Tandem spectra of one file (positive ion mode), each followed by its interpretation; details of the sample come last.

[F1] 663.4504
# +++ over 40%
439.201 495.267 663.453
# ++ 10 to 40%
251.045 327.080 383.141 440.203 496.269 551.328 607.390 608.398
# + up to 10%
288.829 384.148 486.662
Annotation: Level 3: C42H63O4P | [M+H]+ | Tris(2,4-di-tert-butylphenyl)phosphate or isomer | CC(C)(C)c1ccc(OP(=O)(Oc2ccc(C(C)(C)C)cc2C(C)(C)C)Oc2ccc(C(C)(C)C)cc2C(C)(C)C)c(C(C)(C)C)c1. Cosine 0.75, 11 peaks. Eluted at 9.8 min.
Fragment ions: 383.141 = C22H24O4P+ | 439.201 = C26H32O4P+ | 495.267 = C30H40O4P+ (loss of C12H24) | 551.328 = C34H48O4P+ (loss of C8H16) | 607.390 = C38H56O4P+ (loss of C4H8) | 608.398 = C38H57O4P+• | 663.453 = C42H64O4P+ (precursor)

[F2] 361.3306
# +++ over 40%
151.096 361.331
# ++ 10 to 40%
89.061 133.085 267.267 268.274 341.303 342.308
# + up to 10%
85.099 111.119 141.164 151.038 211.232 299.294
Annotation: The ion is C21H45O4+. Eluted at 7.6 min.
Fragment ions: 141.164 = C10H21+ | 151.096 = C6H15O4+ | 267.267 = C18H35O+ (loss of C3H10O3) | 299.294 = C19H39O2+ (loss of C2H6O2) | 361.331 = C21H45O4+ (precursor)

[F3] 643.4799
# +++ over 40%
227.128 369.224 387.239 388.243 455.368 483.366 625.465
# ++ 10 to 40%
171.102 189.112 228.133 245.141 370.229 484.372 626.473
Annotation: Likely formula C36H66O9 ([M+H]+, ion C36H67O9+). Eluted at 8.1 min.
Fragment ions: 171.102 = C9H15O3+ | 189.112 = C9H17O4+ | 227.128 = C12H19O4+ | 387.239 = C20H35O7+ | 483.366 = C28H51O6+ (loss of C8H16O3) | 625.465 = C36H65O8+ (loss of H2O) | 626.473 = C36H66O8+•

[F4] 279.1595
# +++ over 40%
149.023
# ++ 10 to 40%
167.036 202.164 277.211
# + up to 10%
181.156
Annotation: Likely formula C16H22O4 ([M+H]+, ion C16H23O4+). Eluted at 8.2 min.
Fragment ions: 149.023 = C8H5O3+ (loss of C8H18O)
Chance of each structure for C16H22O4 [M+H]+: Octyl hydrogen phthalate, CCCCCCCCOC(=O)c1ccccc1C(=O)O: 0.28 | Diisobutyl phthalate, CC(C)COC(=O)c1ccccc1C(=O)OCC(C)C: 0.07 | MEHP, CCCCC(CC)COC(=O)c1ccccc1C(=O)O: 0.04 | 2-Methyl butyl propyl phthalate, CCCOC(=O)c1ccccc1C(=O)OCC(C)CC: 0.03 | something else: 0.58

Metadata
Organism or sample type: Homo sapiens
Mass spectrometer: maXis
Preparation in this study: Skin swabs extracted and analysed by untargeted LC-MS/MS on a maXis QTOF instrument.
Clinical group: psoriasis
Material: skin swab
Title: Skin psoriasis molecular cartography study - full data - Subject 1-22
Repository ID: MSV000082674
